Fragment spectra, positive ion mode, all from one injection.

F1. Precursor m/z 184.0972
55.055 2
67.054 1
72.081 3 [C4H10N+ (loss of C5H4O3)]
81.070 2 [C6H9+ (loss of C3H5NO3)]
83.049 3 [C5H7O+ (loss of C4H7NO2)]
93.070 2 [C7H9+ (loss of C2H5NO3)]
95.085 1
97.065 5 [C6H9O+ (loss of C3H5NO2)]
100.039 1
100.076 1
107.049 1
109.101 1
111.044 4 [C6H7O2+ (loss of C3H7NO)]
111.080 3 [C7H11O+ (loss of C2H3NO2)]
114.091 1
121.065 4 [C8H9O+ (loss of CH5NO2)]
121.101 1
123.044 3 [C7H7O2+ (loss of C2H7NO)]
123.080 1
123.117 1
124.076 3 [C7H10NO+ (loss of C2H4O2)]
125.024 2
125.060 31 [C7H9O2+ (loss of C2H5NO)]
126.063 2
138.091 1
139.075 39 [C8H11O2+ (loss of CH3NO)]
140.079 2
142.050 4 [C6H8NO3+ (loss of C3H6)]
142.086 4 [C7H12NO2+ (loss of C2H2O)]
143.081 2
157.086 6 [C8H13O3+ (loss of HCN)]
165.091 3
166.086 11 [C9H12NO2+ (loss of H2O)]
167.070 23 [C9H11O3+ (loss of NH3)]
168.074 1
184.097 100 [C9H14NO3+ precursor]
Call: Likely formula C9H13NO3 ([M+H]+, ion C9H14NO3+). Elutes at 4.6 min.
Candidates for C9H13NO3 [M+H]+, with the chance of each: 3-Aipta, CC(=O)C1=C(O)C(C(C)C)NC1=O: 15%; none of these: 85%

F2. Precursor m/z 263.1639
55.018 3 [C3H3O+]
73.028 7 [C3H5O2+ (loss of C13H18O)]
79.054 3 [C6H7+ (loss of C10H16O3)]
81.070 16 [C6H9+ (loss of C10H14O3)]
95.049 6 [C6H7O+ (loss of C10H16O2)]
95.086 6 [C7H11+ (loss of C9H12O3)]
97.028 6 [C5H5O2+ (loss of C11H18O)]
99.044 22 [C5H7O2+ (loss of C11H16O)]
105.070 6 [C8H9+ (loss of C8H14O3)]
107.086 5 [C8H11+ (loss of C8H12O3)]
109.065 3 [C7H9O+ (loss of C9H14O2)]
109.101 3 [C8H13+ (loss of C8H10O3)]
115.039 16 [C5H7O3+ (loss of C11H16)]
119.086 5 [C9H11+ (loss of C7H12O3)]
121.101 3
125.060 5 [C7H9O2+ (loss of C9H14O)]
131.086 3 [C10H11+ (loss of C6H12O3)]
133.101 9 [C10H13+ (loss of C6H10O3)]
147.117 14 [C11H15+ (loss of C5H8O3)]
149.132 6 [C11H17+ (loss of C5H6O3)]
151.075 13 [C9H11O2+ (loss of C7H12O)]
157.101 5 [C12H13+ (loss of C4H10O3)]
161.096 4 [C11H13O+ (loss of C5H10O2)]
163.075 4 [C10H11O2+ (loss of C6H12O)]
175.112 7 [C12H15O+ (loss of C4H8O2)]
177.091 9 [C11H13O2+ (loss of C5H10O)]
181.086 8 [C10H13O3+ (loss of C6H10)]
189.091 4 [C12H13O2+ (loss of C4H10O)]
195.101 3 [C11H15O3+ (loss of C5H8)]
203.107 17 [C13H15O2+ (loss of C3H8O)]
217.086 3
227.143 3 [C16H19O+ (loss of 2 H2O)]
245.082 3
245.154 47 [C16H21O2+ (loss of H2O)]
246.157 4
263.164 100 [C16H23O3+ precursor]
Call: Ion formula C16H23O3+; adduct and structure open. Elutes at 4.7 min.

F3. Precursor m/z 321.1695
81.034 5 [C5H5O+]
95.049 19 [C6H7O+]
99.044 5 [C5H7O2+]
107.085 3
119.085 8 [C9H11+]
121.101 28
123.044 40 [C7H7O2+ (loss of C11H18O3)]
133.101 5 [C10H13+ (loss of C8H12O5)]
141.055 23 [C7H9O3+ (loss of C11H16O2)]
145.101 24 [C11H13+ (loss of C7H12O5)]
159.080 5 [C11H11O+ (loss of C7H14O4)]
161.096 23 [C11H13O+ (loss of C7H12O4)]
163.112 84 [C11H15O+ (loss of C7H10O4)]
164.115 4
175.112 18 [C12H15O+ (loss of C6H10O4)]
179.107 10 [C11H15O2+ (loss of C7H10O3)]
181.122 49 [C11H17O2+ (loss of C7H8O3)]
193.122 7 [C12H17O2+ (loss of C6H8O3)]
197.133 5 [C15H17+ (loss of C3H8O5)]
221.133 9 [C17H17+ (loss of CH8O5)]
223.112 5 [C16H15O+ (loss of C2H10O4)]
225.093 4
225.127 14 [C16H17O+ (loss of C2H8O4)]
231.065 7
239.143 20 [C17H19O+ (loss of CH6O4)]
243.138 15 [C16H19O2+ (loss of C2H6O3)]
249.127 13 [C18H17O+ (loss of H8O4)]
257.154 30 [C17H21O2+ (loss of CH2O2 + H2O)]
267.138 48 [C18H19O2+ (loss of 3 H2O)]
268.141 5
275.164 4 [C17H23O3+ (loss of CH2O2)]
285.148 66 [C18H21O3+ (loss of 2 H2O)]
286.152 6
303.159 77 [C18H23O4+ (loss of H2O)]
304.162 7
321.169 100 [C18H25O5+ precursor]
Call: Ion formula C18H25O5+; adduct and structure open. Elutes at 4.6 min.

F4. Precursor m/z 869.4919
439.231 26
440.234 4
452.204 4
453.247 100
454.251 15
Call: No confident match or formula. Elutes at 4.7 min.

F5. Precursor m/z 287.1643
73.028 14 [C3H5O2+]
105.070 2
113.060 4 [C6H9O2+ (loss of C12H14O)]
133.101 2
139.039 3
143.085 2
145.101 2
147.117 2
155.085 10 [C12H11+ (loss of C6H12O3)]
156.093 6
157.101 6 [C12H13+ (loss of C6H10O3)]
165.055 17 [C9H9O3+ (loss of C9H14)]
169.101 16 [C13H13+ (loss of C5H10O3)]
171.117 3
173.096 2
175.039 9 [C10H7O3+ (loss of C8H16)]
182.109 14 [C14H14+•]
185.133 3
187.148 2
197.133 100 [C15H17+ (loss of C3H6O3)]
198.136 7
199.148 5 [C15H19+ (loss of C3H4O3)]
209.133 2
213.127 3
215.143 38 [C15H19O+ (loss of C3H4O2)]
216.146 3
227.143 2
231.102 2
232.109 2
269.154 3
287.164 25 [C18H23O3+ precursor]
Call: Ion formula C18H23O3+; adduct and structure open. Elutes at 4.6 min.

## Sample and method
Species: Alternaria
Instrument: Q Exactive
Study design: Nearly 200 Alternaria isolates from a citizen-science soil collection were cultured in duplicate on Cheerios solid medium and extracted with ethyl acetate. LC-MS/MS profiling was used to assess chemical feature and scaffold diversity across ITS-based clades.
Time: 3 weeks
Method: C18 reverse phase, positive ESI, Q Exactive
Extract: ethyl acetate
Material: fungal culture extract
Study: Chemical and Genetic Fungal Diversity
